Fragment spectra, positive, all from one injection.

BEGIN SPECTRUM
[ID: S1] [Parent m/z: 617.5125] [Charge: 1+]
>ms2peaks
- 81.0697 / 100 = C6H9+
- 95.0854 / 97 = C7H11+
- 339.2513 / 79 = C20H35O4+
- 67.0542 / 72 = C5H7+
- 306.2785 / 61
- 109.1010 / 54 = C8H13+
- 177.0543 / 52 = C10H9O3+
- 69.0698 / 46 = C5H9+
- 121.1010 / 45
- 83.0853 / 42 = C6H11+
- 107.0854 / 37 = C8H11+
- 93.0697 / 37 = C7H9+
- 135.1166 / 35 = C10H15+
- 97.1010 / 32 = C7H13+
- 123.1166 / 30 = C9H15+
- 149.1322 / 27 = C11H17+
- 133.1009 / 24
- 339.2900 / 24
END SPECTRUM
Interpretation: Best ion formula, uncertain: C39H69O5+. Eluted at 562 s.

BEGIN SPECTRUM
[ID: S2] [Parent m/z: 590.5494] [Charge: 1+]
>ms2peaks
- 308.2940 / 100 = C20H38NO+
- 326.3045 / 30 = C20H40NO2+
- 62.0602 / 30
- 309.3005 / 10
- 81.0697 / 7 = C6H9+
- 95.0854 / 7 = C7H11+
- 67.0542 / 4
- 109.1010 / 4
- 327.3079 / 3
END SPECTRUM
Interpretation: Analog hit: Cer 36:2;O2 | [M+H-H2O]+ | delta +44.0262 | +C2H4O. 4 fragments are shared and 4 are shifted. Ion formula C38H72NO3+. The scaffold is a hypothesis. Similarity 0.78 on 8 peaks. Eluted at 563 s.

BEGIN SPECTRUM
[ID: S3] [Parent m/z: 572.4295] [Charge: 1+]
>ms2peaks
- 572.4290 / 100 = C35H58NO5+ precursor
- 60.0445 / 48 = C2H6NO+
- 284.2940 / 47 = C18H38NO+
- 95.0853 / 12 = C7H11+
- 254.2836 / 12 = C17H36N+
- 266.2836 / 11 = C18H36N+
- 81.0697 / 10 = C6H9+
- 67.0542 / 7 = C5H7+
- 83.0853 / 6 = C6H11+
- 109.1009 / 6 = C8H13+
- 69.0698 / 5 = C5H9+
- 97.1010 / 5 = C7H13+
- 285.2974 / 5
- 70.0650 / 3 = C4H8N+
- 55.0544 / 3 = C4H7+
- 240.2679 / 3 = C16H34N+
- 57.0701 / 3 = C4H9+
- 123.1165 / 2 = C9H15+
END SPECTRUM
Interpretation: Best ion formula, uncertain: C35H58NO5+. Eluted at 564 s.

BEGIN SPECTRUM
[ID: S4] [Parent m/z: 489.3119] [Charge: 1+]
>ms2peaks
- 377.1864 / 100 = C21H30O4P+
- 321.1241 / 61 = C17H22O4P+
- 265.0617 / 38 = C13H14O4P+
- 433.2489 / 35 = C25H38O4P+
- 378.1898 / 13
- 57.0701 / 12 = C4H9+
- 489.3105 / 10 = C29H46O4P+ precursor
- 322.1275 / 6
- 434.2523 / 6
END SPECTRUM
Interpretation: C29H46O4P+; most likely C29H45O4P as [M+H]+. No structure assigned. Likely class: Organic phosphoric acids and derivatives. Eluted at 566 s.
Ranked candidates for C29H45O4P [M+H]+: 30% bis(2,4-ditert-butylphenyl) methyl phosphate, COP(=O)(Oc1ccc(C(C)(C)C)cc1C(C)(C)C)Oc1ccc(C(C)(C)C)cc1C(C)(C)C; 8% Cc1cc(C(C)(C)C)c(OP(=O)(O)Oc2ccc(C(C)(C)C)cc2C(C)(C)C)c(C(C)(C)C)c1 (in silico); 62% not listed

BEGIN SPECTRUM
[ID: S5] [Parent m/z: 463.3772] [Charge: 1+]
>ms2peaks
- 139.0751 / 100 = C8H11O2+
- 127.0751 / 65 = C7H11O2+
- 463.3769 / 60 = C29H51O4+ precursor
- 445.3664 / 54 = C29H49O3+
- 57.0701 / 34 = C4H9+
- 71.0854 / 33 = C5H11+
- 417.3713 / 21 = C28H49O2+
- 347.3300 / 21 = C24H43O+
- 85.1010 / 21 = C6H13+
- 311.2935 / 20 = C20H39O2+
- 177.0906 / 19 = C11H13O2+
- 83.0853 / 18 = C6H11+
- 69.0698 / 16 = C5H9+
- 95.0853 / 15 = C7H11+
- 81.0697 / 15 = C6H9+
- 97.1010 / 14 = C7H13+
- 319.2983 / 14 = C22H39O+
- 125.0595 / 12 = C7H9O2+
END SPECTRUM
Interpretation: Ion formula C29H51O4+; adduct and structure open. Eluted at 567 s.

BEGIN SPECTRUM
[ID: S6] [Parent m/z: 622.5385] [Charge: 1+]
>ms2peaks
- 306.2784 / 100 = C20H36NO+
- 62.0602 / 48 = C2H8NO+
- 324.2888 / 25 = C20H38NO2+
- 307.2844 / 9
- 81.0698 / 9 = C6H9+
- 95.0853 / 8 = C7H11+
- 67.0542 / 5 = C5H7+
- 109.1010 / 5 = C8H13+
- 69.0699 / 3
- 83.0854 / 3
END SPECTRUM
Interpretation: Ion formula C38H72NO5+; adduct and structure open. Likely class: Fatty Acyls. Eluted at 569 s.

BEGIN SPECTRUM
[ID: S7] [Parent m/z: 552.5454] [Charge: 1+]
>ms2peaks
- 552.5453 / 100 = C34H70N3O2+ precursor
- 170.1536 / 98 = C10H20NO+
- 366.3719 / 8 = C24H48NO+
- 156.1379 / 7 = C9H18NO+
- 171.1569 / 5
- 113.0958 / 4 = C7H13O+
- 184.1693 / 3
END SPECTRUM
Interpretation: C34H70N3O2+; most likely C34H69N3O2 as [M+H]+. No structure assigned. Likely class: Fatty Acyls. Eluted at 571 s.
Ranked candidates for C34H69N3O2 [M+H]+: 12% CCCCCCCCCCCCCCCCCCCC(=O)NCCCCNCCCNC(=O)CCCCCC (in silico); 88% not listed

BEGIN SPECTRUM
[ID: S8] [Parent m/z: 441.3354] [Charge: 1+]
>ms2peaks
- 165.0907 / 100
- 81.0697 / 93 = C6H9+
- 95.0853 / 91 = C7H11+
- 109.1010 / 89 = C8H13+
- 149.1322 / 68 = C11H17+
- 123.1166 / 65 = C9H15+
- 121.1009 / 58
- 135.1166 / 56 = C10H15+
- 107.0853 / 44 = C8H11+
- 441.3341 / 44 = C29H45O3+ precursor
- 69.0698 / 44 = C5H9+
- 163.1478 / 35 = C12H19+
- 195.1012 / 29
- 151.0750 / 27
- 205.1220 / 25 = C13H17O2+
- 177.1634 / 23 = C13H21+
- 93.0697 / 23 = C7H9+
- 119.0854 / 22 = C9H11+
END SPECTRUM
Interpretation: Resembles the [M+H]+ spectrum of Alpha-Boswellic acid (CC1(C)CCC2(C)CCC3(C)C(=CCC4C5(C)CCC(O)C(C)(C(=O)O)C5CCC43C)C2C1, m/z 457.3676); the precursor differs by -CH4. 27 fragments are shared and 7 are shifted. Formula C29H44O3, [M+H]+. Treat the relationship as a lead only. Eluted at 572 s.

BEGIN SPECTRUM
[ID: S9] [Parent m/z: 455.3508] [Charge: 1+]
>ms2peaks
- 85.0647 / 100 = C5H9O+
- 455.3512 / 25 = C30H47O3+ precursor
- 155.1427 / 15 = C10H19O+
- 113.0595 / 10 = C6H9O2+
- 69.0699 / 7 = C5H9+
- 81.0698 / 7 = C6H9+
- 55.0545 / 6 = C4H7+
- 95.0854 / 5 = C7H11+
- 423.3250 / 4
- 173.0957 / 4
- 57.0701 / 4
- 244.2632 / 3
- 203.1061 / 3
END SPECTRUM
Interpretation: Ion formula C30H47O3+; adduct and structure open. Eluted at 572 s.

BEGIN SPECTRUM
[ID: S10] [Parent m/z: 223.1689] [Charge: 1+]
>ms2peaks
- 95.0853 / 100 = C7H11+
- 81.0697 / 84 = C6H9+
- 109.1010 / 29 = C8H13+
- 223.1682 / 19 = C14H23O2+ precursor
- 67.0542 / 19 = C5H7+
- 187.1477 / 12 = C14H19+
- 200.9720 / 11
- 121.1009 / 10
- 107.0853 / 9 = C8H11+
- 93.0697 / 7 = C7H9+
- 155.9742 / 7
- 205.0852 / 6
- 163.1478 / 6 = C12H19+
- 205.1583 / 6 = C14H21O+
- 145.1009 / 5 = C11H13+
- 177.9560 / 5
- 149.0959 / 5 = C10H13O+
- 131.0853 / 5
END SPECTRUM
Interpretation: Ion formula C14H23O2+; adduct and structure open. Eluted at 577 s.

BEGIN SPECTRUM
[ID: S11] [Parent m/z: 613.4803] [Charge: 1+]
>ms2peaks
- 613.4816 / 100 = C39H65O5+ precursor
- 81.0697 / 38 = C6H9+
- 95.0853 / 35 = C7H11+
- 348.1795 / 32
- 302.1743 / 30
- 67.0542 / 27 = C5H7+
- 109.1010 / 27 = C8H13+
- 330.1691 / 20
- 93.0697 / 18 = C7H9+
- 107.0853 / 17 = C8H11+
- 69.0698 / 17 = C5H9+
- 133.1009 / 16
- 119.0853 / 15 = C9H11+
- 121.1009 / 15
- 135.1165 / 14 = C10H15+
- 145.1008 / 14 = C11H13+
- 83.0853 / 14 = C6H11+
- 173.1167 / 13 = C9H17O3+
END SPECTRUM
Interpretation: C39H65O5+; most likely C39H64O5 as [M+H]+. No structure assigned. Likely class: Glycerolipids. Eluted at 578 s.

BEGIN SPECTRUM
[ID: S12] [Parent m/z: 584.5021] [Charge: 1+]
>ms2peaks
- 306.2783 / 100 = C20H36NO+
- 62.0601 / 45 = C2H8NO+
- 584.5021 / 45 = C38H66NO3+ precursor
- 324.2887 / 22 = C20H38NO2+
- 304.2628 / 18 = C20H34NO+
- 307.2833 / 9
- 95.0853 / 7 = C7H11+
- 81.0697 / 7 = C6H9+
- 322.2733 / 6 = C20H36NO2+
- 566.4914 / 5 = C38H64NO2+
- 261.2208 / 5 = C18H29O+
- 109.1009 / 4 = C8H13+
- 121.1009 / 4
- 67.0542 / 4 = C5H7+
- 69.0698 / 4
- 135.1165 / 3
- 107.0852 / 3
- 93.0698 / 3
END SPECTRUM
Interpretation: C38H66NO3+; most likely C38H65NO3 as [M+H]+. No structure assigned. Eluted at 581 s.
Ranked candidates for C38H65NO3 [M+H]+: 10% CCC=CCC=CCC=CCCCCCCCC(=O)OCCNC(=O)CCCCCCCC=CCC=CCCCCC (in silico); 5% CCC=CCC=CCC=CCCCCCCCC(=O)N(CCO)C(=O)CCCCCCCC=CCC=CCCCCC (in silico); 85% not listed

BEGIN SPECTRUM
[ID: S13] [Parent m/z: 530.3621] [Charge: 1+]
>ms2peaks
- 530.3618 / 100 = C35H48NO3+ precursor
- 150.0547 / 17 = C8H8NO2+
- 69.0698 / 9 = C5H9+
- 132.0441 / 9 = C8H6NO+
- 512.3510 / 6 = C35H46NO2+
- 406.2364 / 4 = C26H32NO3+
- 176.0703 / 3 = C10H10NO2+
- 381.3140 / 3 = C27H41O+
- 83.0853 / 2 = C6H11+
- 57.0701 / 2 = C4H9+
- 81.0698 / 1 = C6H9+
- 95.0853 / 1 = C7H11+
- 133.1009 / 1
- 513.3545 / 1
- 147.1165 / 1
- 393.3144 / 1 = C28H41O+
- 109.1009 / 1 = C8H13+
- 388.2250 / 1
END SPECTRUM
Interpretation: The ion is best explained as C35H48NO3+. Eluted at 581 s.

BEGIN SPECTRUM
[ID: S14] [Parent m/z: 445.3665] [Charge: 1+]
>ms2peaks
- 139.0751 / 100 = C8H11O2+
- 69.0698 / 58 = C5H9+
- 83.0854 / 50 = C6H11+
- 81.0697 / 45 = C6H9+
- 57.0701 / 44 = C4H9+
- 95.0853 / 43 = C7H11+
- 97.1010 / 39 = C7H13+
- 445.3674 / 33 = C29H49O3+ precursor
- 71.0854 / 28 = C5H11+
- 109.1010 / 27 = C8H13+
- 111.1166 / 25 = C8H15+
- 165.0907 / 25 = C10H13O2+
- 165.0542 / 20 = C9H9O3+
- 307.2988 / 20 = C21H39O+
- 107.0853 / 19 = C8H11+
- 93.0697 / 19 = C7H9+
- 163.1477 / 19 = C12H19+
- 149.1323 / 18 = C11H17+
END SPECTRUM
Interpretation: Ion formula C29H49O3+; adduct and structure open. Eluted at 582 s.

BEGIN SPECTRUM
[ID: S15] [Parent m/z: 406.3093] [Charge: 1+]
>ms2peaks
- 406.3095 / 100 = C28H40NO+ precursor
- 69.0699 / 18 = C5H9+
- 362.2837 / 7 = C26H36N+
- 280.1693 / 5 = C19H22NO+
- 388.2987 / 5 = C28H38N+
- 154.0496 / 4
- 83.0854 / 4 = C6H11+
- 81.0698 / 3 = C6H9+
- 57.0701 / 3 = C4H9+
- 282.1845 / 3 = C19H24NO+
- 254.1536 / 2 = C17H20NO+
- 210.1113 / 2
- 188.1066 / 2 = C12H14NO+
- 281.1757 / 2
- 55.0545 / 2 = C4H7+
- 266.1535 / 2 = C18H20NO+
- 95.0854 / 2 = C7H11+
- 236.1420 / 2 = C17H18N+
END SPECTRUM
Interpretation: Best ion formula, uncertain: C28H40NO+. This ion alone may not settle the call. Eluted at 584 s.

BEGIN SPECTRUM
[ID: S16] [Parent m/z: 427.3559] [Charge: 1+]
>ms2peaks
- 427.3571 / 100 = C29H47O2+ precursor
- 69.0698 / 67 = C5H9+
- 95.0853 / 53 = C7H11+
- 57.0701 / 46 = C4H9+
- 109.1010 / 43 = C8H13+
- 71.0854 / 40 = C5H11+
- 83.0854 / 36 = C6H11+
- 81.0697 / 35 = C6H9+
- 97.1010 / 33 = C7H13+
- 85.1010 / 30 = C6H13+
- 173.0959 / 27 = C12H13O+
- 107.0850 / 26 = C8H11+
- 121.0645 / 26 = C8H9O+
- 135.1165 / 26 = C10H15+
- 123.1166 / 25 = C9H15+
- 409.3494 / 23
- 121.1008 / 21
- 149.1323 / 21 = C11H17+
END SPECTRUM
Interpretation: Ion formula C29H47O2+; adduct and structure open. Likely class: Steroids and steroid derivatives. Eluted at 588 s.

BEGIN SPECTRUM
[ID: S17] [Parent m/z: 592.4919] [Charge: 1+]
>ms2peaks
- 81.0697 / 100 = C6H9+
- 279.2312 / 97 = C18H31O2+
- 95.0853 / 90 = C7H11+
- 67.0542 / 65 = C5H7+
- 109.1010 / 53 = C8H13+
- 277.2155 / 46 = C18H29O2+
- 123.1166 / 36 = C9H15+
- 137.1323 / 26 = C10H17+
- 135.1166 / 24 = C10H15+
- 121.1010 / 21
- 107.0853 / 21 = C8H11+
- 93.0697 / 20 = C7H9+
- 173.1321 / 17 = C13H17+
- 97.1010 / 15 = C7H13+
- 149.1322 / 15 = C11H17+
- 147.1165 / 14
- 261.2209 / 14 = C18H29O+
- 83.0853 / 13 = C6H11+
END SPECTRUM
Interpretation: Ion formula C36H66NO5+; adduct and structure open. Eluted at 589 s.

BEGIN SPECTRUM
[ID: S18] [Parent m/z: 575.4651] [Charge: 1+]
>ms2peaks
- 81.0698 / 100 = C6H9+
- 95.0854 / 83 = C7H11+
- 277.2157 / 72 = C18H29O2+
- 67.0542 / 69 = C5H7+
- 109.1010 / 68 = C8H13+
- 279.2313 / 64 = C18H31O2+
- 163.0386 / 54 = C9H7O3+
- 135.1166 / 40 = C10H15+
- 107.0854 / 37 = C8H11+
- 93.0697 / 37 = C7H9+
- 121.1010 / 33
- 123.1166 / 33 = C9H15+
- 97.1010 / 29 = C7H13+
- 83.0854 / 25 = C6H11+
- 69.0698 / 23 = C5H9+
- 125.0958 / 23 = C8H13O+
- 149.1322 / 22 = C11H17+
- 189.1119 / 21 = C9H17O4+
END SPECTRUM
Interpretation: Best ion formula, uncertain: C36H63O5+. Eluted at 589 s.

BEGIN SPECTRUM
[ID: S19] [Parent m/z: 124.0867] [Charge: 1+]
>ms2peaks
- 124.0867 / 100 = C6H10N3+ precursor
- 83.0602 / 9 = C4H7N2+
- 81.0445 / 4 = C4H5N2+
- 107.0601 / 3 = C6H7N2+
- 80.0494 / 2 = C5H6N+
- 96.0443 / 2
- 82.0524 / 2
- 56.0497 / 1 = C3H6N+
- 97.0758 / 1 = C5H9N2+
- 81.0697 / 1
- 82.0651 / 1 = C5H8N+
- 84.0442 / 1
- 68.0495 / 1 = C4H6N+
END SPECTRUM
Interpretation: Ion formula C6H10N3+; adduct and structure open. Likely class: Diazines. Eluted at 590 s.

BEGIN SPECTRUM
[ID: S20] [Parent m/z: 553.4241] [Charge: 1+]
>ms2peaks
- 215.1427 / 100 = C15H19O+
- 553.4257 / 33 = C36H57O4+ precursor
- 291.1948 / 28 = C18H27O3+
- 170.1536 / 24
- 197.1322 / 24 = C15H17+
- 321.2782 / 24 = C21H37O2+
- 95.0854 / 23 = C7H11+
- 81.0697 / 22 = C6H9+
- 217.1582 / 19 = C15H21O+
- 109.1010 / 14 = C8H13+
- 187.1479 / 14 = C14H19+
- 67.0542 / 13 = C5H7+
- 69.0699 / 11 = C5H9+
- 199.1478 / 11 = C15H19+
- 147.1166 / 9
- 159.1166 / 9 = C12H15+
- 145.1010 / 9 = C11H13+
- 173.1321 / 8 = C13H17+
END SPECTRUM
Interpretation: Formula only (level 4): ion C36H57O4+; adduct uncertain. Eluted at 592 s.

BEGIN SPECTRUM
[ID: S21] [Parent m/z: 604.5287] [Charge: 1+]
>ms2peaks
- 306.2783 / 100 = C20H36NO+
- 324.2887 / 28 = C20H38NO2+
- 62.0601 / 27 = C2H8NO+
- 293.2105 / 13 = C18H29O3+
- 307.2833 / 12
- 95.0853 / 6 = C7H11+
- 81.0697 / 5 = C6H9+
- 67.0542 / 4
- 109.1009 / 4
- 71.0854 / 3
- 69.0698 / 3
- 325.2921 / 3
END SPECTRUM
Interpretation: Best ion formula, uncertain: C38H70NO4+. This ion alone may not settle the call. Eluted at 594 s.

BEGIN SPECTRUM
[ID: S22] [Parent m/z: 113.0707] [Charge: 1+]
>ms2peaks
- 83.0602 / 100 = C4H7N2+
- 69.0334 / 52 = C4H5O+
- 113.0707 / 17 = C5H9N2O+ precursor
- 96.0805 / 14
- 54.0341 / 10 = C3H4N+
- 70.0651 / 9 = C4H8N+
- 79.0541 / 9
- 72.0807 / 6
- 69.0699 / 5
- 84.0634 / 5
- 95.0601 / 4
- 97.0645 / 4
- 71.0603 / 4
END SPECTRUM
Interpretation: C5H9N2O+; most likely C5H8N2O as [M+H]+. No structure assigned. Eluted at 595 s.
Ranked candidates for C5H8N2O [M+H]+: 28% 2H-pyrimidin-1-ylmethanol, OCN1C=CC=NC1; 72% not listed

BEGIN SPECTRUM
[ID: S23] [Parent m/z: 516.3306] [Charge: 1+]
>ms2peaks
- 319.2259 / 100 = C20H31O3+
- 266.1746 / 23 = C15H24NO3+
- 165.0907 / 22 = C10H13O2+
- 205.1584 / 14 = C14H21O+
- 320.2294 / 13
- 177.1271 / 12 = C12H17O+
- 516.3307 / 11 = C30H46NO6+ precursor
- 135.0801 / 10 = C9H11O+
- 301.2154 / 9 = C20H29O2+
- 137.0959 / 8 = C9H13O+
- 235.1688 / 8 = C15H23O2+
- 334.2004 / 6 = C19H28NO4+
- 193.1221 / 6 = C12H17O2+
- 154.0494 / 6 = C7H8NO3+
- 179.1425 / 6 = C12H19O+
- 198.1121 / 6 = C10H16NO3+
- 352.2113 / 5 = C19H30NO5+
- 93.0698 / 5 = C7H9+
END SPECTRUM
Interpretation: Best ion formula, uncertain: C30H46NO6+. Eluted at 597 s.

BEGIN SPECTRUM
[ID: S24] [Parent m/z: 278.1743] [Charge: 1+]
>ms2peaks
- 278.1744 / 100 = C16H24NO3+ precursor
- 140.0339 / 17 = C6H6NO3+
- 81.0697 / 13 = C6H9+
- 95.0853 / 12 = C7H11+
- 93.0697 / 10 = C7H9+
- 67.0542 / 9 = C5H7+
- 109.1010 / 7 = C8H13+
- 107.0853 / 7 = C8H11+
- 135.1166 / 7 = C10H15+
- 154.0495 / 6 = C7H8NO3+
- 121.1010 / 6
- 79.0541 / 5 = C6H7+
- 208.0964 / 4 = C11H14NO3+
- 97.1010 / 4 = C7H13+
- 149.1321 / 4 = C11H17+
- 123.1165 / 4 = C9H15+
- 69.0698 / 4 = C5H9+
- 182.0808 / 4 = C9H12NO3+
END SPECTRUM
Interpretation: C16H24NO3+; most likely C16H23NO3 as [M+H]+. No structure assigned. Eluted at 597 s.
Ranked candidates for C16H23NO3 [M+H]+: 18% Cordypyridone B, C=CC1(C)CC(C)CC(C)C1c1c(O)ccn(O)c1=O; 8% CC1CC(C)C2c3c(ccn(O)c3=O)OC(C)C2(C)C1; 4% Asperpyridone A, COn1ccc2c(c1=O)C1C(C)CC(C)CC1C(C)O2; 4% Hypocrellutin A, CC1CC(C)C2c3c(ccn(O)c3=O)OC(C)(C1)C2C; 3% Methyl pyridoxatin, C=CC1CC(C)CC(C)C1c1c(O)ccn(OC)c1=O; 63% not listed

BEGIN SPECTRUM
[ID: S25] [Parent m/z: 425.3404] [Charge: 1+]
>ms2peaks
- 425.3406 / 100 = C29H45O2+ precursor
- 69.0698 / 91 = C5H9+
- 85.0646 / 83 = C5H9O+
- 301.2154 / 45 = C20H29O2+
- 113.0594 / 42 = C6H9O2+
- 83.0854 / 23 = C6H11+
- 173.0957 / 22 = C12H13O+
- 57.0701 / 15 = C4H9+
- 55.0545 / 13 = C4H7+
- 81.0698 / 11 = C6H9+
- 269.1892 / 9 = C19H25O+
- 407.3297 / 9 = C29H43O+
- 187.1114 / 9 = C13H15O+
- 95.0854 / 9 = C7H11+
- 107.0854 / 8 = C8H11+
- 393.3146 / 8 = C28H41O+
- 125.1324 / 8 = C9H17+
- 161.0957 / 7 = C11H13O+
END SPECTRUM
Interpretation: C29H45O2+; most likely C29H44O2 as [M+H]+. No structure assigned. Likely class: Steroids and steroid derivatives. Eluted at 599 s.

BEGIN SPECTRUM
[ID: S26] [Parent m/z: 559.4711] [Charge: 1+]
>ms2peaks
- 129.0543 / 100 = C6H9O3+
- 81.0697 / 68 = C6H9+
- 95.0853 / 60 = C7H11+
- 67.0542 / 46 = C5H7+
- 109.1010 / 36 = C8H13+
- 559.4702 / 31 = C36H63O4+ precursor
- 147.1165 / 29
- 123.1165 / 23 = C9H15+
- 69.0698 / 20 = C5H9+
- 83.0853 / 19 = C6H11+
- 111.0438 / 17 = C6H7O2+
- 93.0697 / 16 = C7H9+
- 97.1010 / 15 = C7H13+
- 121.1009 / 15
- 279.2311 / 14 = C18H31O2+
- 85.0646 / 13 = C5H9O+
- 107.0853 / 13 = C8H11+
- 105.0697 / 12 = C8H9+
END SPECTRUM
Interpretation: Best ion formula, uncertain: C36H63O4+. Eluted at 599 s.

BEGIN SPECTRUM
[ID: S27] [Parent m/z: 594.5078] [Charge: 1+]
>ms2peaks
- 81.0697 / 100 = C6H9+
- 95.0853 / 94 = C7H11+
- 109.1010 / 66 = C8H13+
- 67.0542 / 65 = C5H7+
- 279.2312 / 57 = C18H31O2+
- 123.1165 / 45 = C9H15+
- 83.0853 / 29 = C6H11+
- 69.0698 / 28 = C5H9+
- 97.1010 / 26 = C7H13+
- 121.1009 / 23
- 137.1322 / 21 = C10H17+
- 263.2364 / 18 = C18H31O+
- 135.1165 / 18 = C10H15+
- 93.0697 / 16 = C7H9+
- 107.0853 / 16 = C8H11+
- 261.2208 / 16 = C18H29O+
- 245.2257 / 15 = C18H29+
- 147.1165 / 15
END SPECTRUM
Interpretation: C36H68NO5+; most likely C36H64O5 as [M+NH4]+. No structure assigned. Eluted at 599 s.

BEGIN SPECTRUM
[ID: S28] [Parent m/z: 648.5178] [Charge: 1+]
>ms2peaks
- 337.2727 / 100 = C21H37O3+
- 81.0697 / 98 = C6H9+
- 95.0853 / 91 = C7H11+
- 67.0542 / 70 = C5H7+
- 613.4801 / 65 = C39H65O5+
- 179.1426 / 58 = C12H19O+
- 109.1010 / 53 = C8H13+
- 93.0697 / 53 = C7H9+
- 277.2156 / 51 = C18H29O2+
- 121.1009 / 48
- 107.0853 / 46 = C8H11+
- 135.1165 / 43 = C10H15+
- 69.0698 / 37 = C5H9+
- 83.0853 / 32 = C6H11+
- 133.1009 / 29
- 351.2518 / 29 = C21H35O4+
- 306.2785 / 28 = C20H36NO+
- 79.0541 / 28 = C6H7+
END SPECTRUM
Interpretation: Ion formula C39H70NO6+; adduct and structure open. Eluted at 600 s.

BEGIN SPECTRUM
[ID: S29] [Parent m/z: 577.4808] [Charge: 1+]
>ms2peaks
- 81.0698 / 100 = C6H9+
- 95.0854 / 90 = C7H11+
- 67.0542 / 60 = C5H7+
- 109.1010 / 59 = C8H13+
- 279.2313 / 56 = C18H31O2+
- 123.1166 / 41 = C9H15+
- 83.0854 / 35 = C6H11+
- 97.1010 / 35 = C7H13+
- 69.0698 / 33 = C5H9+
- 121.1010 / 22
- 299.2575 / 21 = C18H35O3+
- 263.2365 / 20 = C18H31O+
- 245.2260 / 18 = C18H29+
- 137.1323 / 18 = C10H17+
- 71.0855 / 17 = C5H11+
- 107.0853 / 17 = C8H11+
- 57.0701 / 17 = C4H9+
- 135.1166 / 16 = C10H15+
END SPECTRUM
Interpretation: Best ion formula, uncertain: C36H65O5+. This ion alone may not settle the call. Eluted at 600 s.

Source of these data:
Organism: Alternaria
Mass spectrometer: Q Exactive
Sample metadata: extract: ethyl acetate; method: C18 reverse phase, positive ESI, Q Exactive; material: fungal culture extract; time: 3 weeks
Title: Chemical and Genetic Fungal Diversity
Accession: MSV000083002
